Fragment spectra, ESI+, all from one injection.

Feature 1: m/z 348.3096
348.310/100 precursor,
330.299/31 C19H40NO3+ (H2O lost),
312.289/9 C19H38NO2+ (2 H2O lost),
294.278/5 C19H36NO+ (3 H2O lost),
136.062/12,
113.059/18,
109.101/4 C8H13+,
95.085/8 C7H11+,
93.070/4 C7H9+,
91.054/10 C7H7+,
90.055/10 C3H8NO2+,
83.085/5 C6H11+,
81.070/11 C6H9+,
79.054/3 C6H7+,
72.044/8 C3H6NO+,
69.070/7 C5H9+,
69.034/5,
67.054/10 C5H7+,
60.045/95 C2H6NO+,
57.070/5 C4H9+,
56.050/5 C3H6N+,
55.054/5 C4H7+
ID: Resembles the [M+H]+ spectrum of Cer 20:0;O3 (m/z 360.3108); the precursor differs by -C. That gives C19H41NO4 ([M+H]+). The formula is firmer than the structure. RT 2.8 min.

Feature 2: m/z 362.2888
309.241/24 C19H33O3+ (2 H2O + NH3 lost),
277.216/44 C18H29O2+ (CH11NO3 lost),
203.127/28 C10H19O4+,
187.133/89 C10H19O3+,
173.117/62 C9H17O3+,
155.106/65 C9H15O2+,
136.061/22,
125.096/25 C8H13O+,
109.101/91 C8H13+,
107.085/26 C8H11+,
97.101/26 C7H13+,
95.085/30 C7H11+,
93.070/28 C7H9+,
91.054/27 C7H7+,
83.085/24 C6H11+,
81.070/49 C6H9+,
71.085/20 C5H11+,
70.065/49,
69.070/23 C5H9+,
67.054/100 C5H7+,
60.044/25,
55.054/30 C4H7+
ID: The ion is C19H40NO5+. RT 2.8 min.

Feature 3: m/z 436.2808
436.281/100 precursor,
418.271/51 C23H41KNO3+ (H2O lost),
362.244/7 C20H37KNO2+ (C3H6O2 lost),
282.279/71 C18H36NO+,
264.268/99 C18H34N+,
173.021/5 C5H10KO4+,
155.010/8 C5H8KO3+,
109.101/7 C8H13+,
98.984/16 C2H4KO2+,
95.085/14 C7H11+,
93.070/5 C7H9+,
84.081/26 C5H10N+,
83.085/8 C6H11+,
82.065/6 C5H8N+,
81.070/20 C6H9+,
79.054/4 C6H7+,
70.065/12 C4H8N+,
69.070/14 C5H9+,
67.054/17 C5H7+,
58.065/6 C3H8N+,
56.050/10 C3H6N+,
55.054/19 C4H7+
ID: The ion is C23H43KNO4+. Class: Fatty Acyls. This ion alone may not settle the call. RT 2.9 min.

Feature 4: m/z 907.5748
454.292/63 C21H45NO7P+,
436.281/43 C21H43NO6P+,
393.239/7,
313.273/100 C19H37O3+,
282.279/11 C18H36NO+,
216.063/2,
155.010/6 C3H8O5P+,
109.101/3,
98.984/5 H4O4P+,
95.085/6 C7H11+,
85.101/5 C6H13+,
83.085/3,
81.070/4,
71.085/8 C5H11+,
69.070/2,
67.054/3
ID: The ion is C42H89N2O14P2+. Class: Glycerophospholipids. RT 2.9 min.

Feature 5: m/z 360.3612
360.361/100 precursor,
268.299/23 C18H38N+ (C7H8 lost),
119.085/11 C9H11+,
91.054/97 C7H7+,
58.065/37 C3H8N+
ID: C25H46N+; most likely C25H46N as [M]+. No structure assigned. Class: Benzene and substituted derivatives. RT 3.0 min.
Candidates for C25H46N [M]+, with the chance of each: 0.49 (4-ethylphenyl)methyl-dimethyl-tetradecylazanium, CCCCCCCCCCCCCC[N+](C)(C)Cc1ccc(CC)cc1; 0.13 Cetalkonium, CCCCCCCCCCCCCCCC[N+](C)(C)Cc1ccccc1; 0.38 other

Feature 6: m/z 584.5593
584.560/100 precursor,
566.551/6 C36H72NO3+ (H2O lost),
344.315/11 C20H42NO3+,
342.307/6,
284.294/27 C18H38NO+,
282.279/8 C18H36NO+,
240.268/7 C16H34N+,
155.010/10,
98.984/9,
97.101/5 C7H13+,
95.085/11 C7H11+,
83.085/9 C6H11+,
81.070/11 C6H9+,
74.060/12 C3H8NO+,
72.044/6 C3H6NO+,
71.085/9 C5H11+,
69.070/12 C5H9+,
67.054/11 C5H7+,
60.045/42 C2H6NO+,
57.070/18 C4H9+,
56.050/7 C3H6N+,
55.054/12 C4H7+
ID: Best ion formula, uncertain: C36H74NO4+. RT 3.5 min.

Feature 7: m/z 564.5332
564.530/8 precursor,
546.523/29 C36H68NO2+ (H2O lost),
534.525/6 C35H68NO2+ (CH2O lost),
310.310/7 C20H40NO+,
292.299/100 C20H38N+,
280.299/17 C19H38N+,
280.263/9 C18H34NO+,
264.268/25 C18H34N+,
262.252/92 C18H32N+,
250.252/6 C17H32N+,
96.080/12 C6H10N+,
95.085/14 C7H11+,
93.070/8 C7H9+,
83.085/6 C6H11+,
82.065/47 C5H8N+,
81.070/15 C6H9+,
79.054/9 C6H7+,
69.070/10 C5H9+,
67.054/17 C5H7+,
60.044/6 C2H6NO+,
56.050/15 C3H6N+,
55.054/11 C4H7+
ID: The ion is C36H70NO3+. RT 4.0 min.

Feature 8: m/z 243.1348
243.136/93 precursor,
220.119/40,
202.108/82 C10H12N5+ (C2H3N lost),
202.039/10,
202.022/9,
161.133/11,
161.082/100 C8H9N4+ (C4H6N2 lost),
147.117/23,
134.071/23 C7H8N3+,
133.101/10,
120.055/24 C6H6N3+,
110.071/9 C5H8N3+,
109.101/11 C8H13+,
107.085/9 C8H11+,
104.107/30,
95.085/19 C7H11+,
95.060/10 C5H7N2+,
86.096/13,
81.070/24 C6H9+,
70.065/38 C4H8N+,
67.054/22 C5H7+,
56.049/10 C3H6N+
ID: The ion is C12H15N6+. This ion alone may not settle the call. RT 4.9 min.

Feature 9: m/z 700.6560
700.654/100 precursor,
677.250/5,
457.502/4,
444.947/4,
383.731/4,
292.299/28 C20H38N+,
264.131/4,
218.842/4,
180.847/4,
106.012/4,
81.070/4 C6H9+,
67.054/4 C5H7+
ID: [M+Na]+ of Cer 44:1;O2, C44H87NO3. This ion alone may not settle the call. RT 5.0 min.

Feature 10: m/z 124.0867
124.087/100 precursor,
107.060/6 C6H7N2+ (NH3 lost),
97.076/3,
97.039/1,
96.068/1,
96.044/1,
83.060/10 C4H7N2+ (C2H3N lost),
82.065/1,
81.045/7 C4H5N2+ (C2H5N lost),
80.049/4 C5H6N+ (CH4N2 lost),
69.045/1 C3H5N2+ (C3H5N lost),
68.050/1,
56.050/3 C3H6N+ (C3H4N2 lost),
54.034/2 C3H4N+ (C3H6N2 lost)
ID: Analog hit: 5-methylcytosine | Cc1cnc(=O)[nH]c1N | [M+H]+ | delta -1.9793 | +CH2 -O. That gives C6H9N3 ([M+H]+). The scaffold is a hypothesis. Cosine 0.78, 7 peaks. RT 5.3 min.

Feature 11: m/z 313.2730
313.273/100 precursor,
295.228/7,
248.900/24,
230.889/8,
192.910/16,
174.900/18,
123.117/4 C9H15+,
109.101/15 C8H13+,
97.101/12 C7H13+,
95.085/36 C7H11+,
93.070/11 C7H9+,
91.054/10 C7H7+,
85.101/13 C6H13+,
84.960/24,
83.085/22 C6H11+,
81.070/29 C6H9+,
71.086/32 C5H11+,
69.070/19 C5H9+,
67.054/22 C5H7+,
57.070/52 C4H9+,
57.034/17 C3H5O+,
55.054/19 C4H7+
ID: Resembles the [M+H-H2O]+ spectrum of MG 22:0 (m/z 397.3676); the precursor differs by -C6H12. That gives C19H37O3+. The formula is firmer than the structure. RT 6.5 min.

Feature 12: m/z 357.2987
339.289/73 C21H39O3+ (H2O lost),
265.252/100 C18H33O+ (C3H8O3 lost),
247.241/91 C18H31+,
149.132/26 C11H17+,
135.117/59 C10H15+,
123.117/12 C9H15+,
121.101/91 C9H13+,
109.101/41 C8H13+,
107.085/42 C8H11+,
97.101/36 C7H13+,
97.065/23 C6H9O+,
95.085/87 C7H11+,
93.070/45 C7H9+,
83.085/56 C6H11+,
81.070/92 C6H9+,
79.054/51 C6H7+,
71.085/30 C5H11+,
69.070/98 C5H9+,
67.054/76 C5H7+,
57.070/32 C4H9+,
57.034/11 C3H5O+,
55.054/51 C4H7+
ID: [M+H]+ of MG 18:1, C21H40O4. RT 6.6 min.

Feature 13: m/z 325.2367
293.283/28,
293.211/100 C18H29O3+ (CH4O lost),
275.273/32,
149.132/18 C11H17+,
135.116/30 C10H15+,
125.096/11 C8H13O+,
121.101/26 C9H13+,
111.080/9 C7H11O+,
109.101/32 C8H13+,
107.085/33 C8H11+,
97.101/30 C7H13+,
97.065/24 C6H9O+,
95.085/57 C7H11+,
93.070/35 C7H9+,
83.085/37 C6H11+,
81.070/43 C6H9+,
79.054/23 C6H7+,
71.085/30 C5H11+,
69.070/63 C5H9+,
67.054/46 C5H7+,
57.070/47 C4H9+,
55.054/61 C4H7+
ID: The ion is C19H33O4+. RT 6.9 min.

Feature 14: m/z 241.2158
241.215/70 precursor,
223.169/33,
194.943/33,
184.969/69,
135.117/32,
121.101/73 C9H13+,
109.101/54 C8H13+,
107.085/42 C8H11+,
97.101/31 C7H13+,
97.065/34 C6H9O+,
95.085/94 C7H11+,
93.070/63 C7H9+,
91.054/34 C7H7+,
84.044/28,
83.086/60 C6H11+,
81.070/87 C6H9+,
79.054/55 C6H7+,
71.085/32 C5H11+,
69.070/100 C5H9+,
67.054/88 C5H7+,
57.070/82 C4H9+,
55.054/76 C4H7+
ID: The ion is C15H29O2+. RT 7.1 min.

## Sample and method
Species: Mus musculus
MS platform: Q Exactive
Method: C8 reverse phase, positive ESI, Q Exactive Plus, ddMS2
Time: 89 days
Health: uninfected
Material: stomach tissue
Stomach position: middle
Project: Mice GIMap Stomach Positive
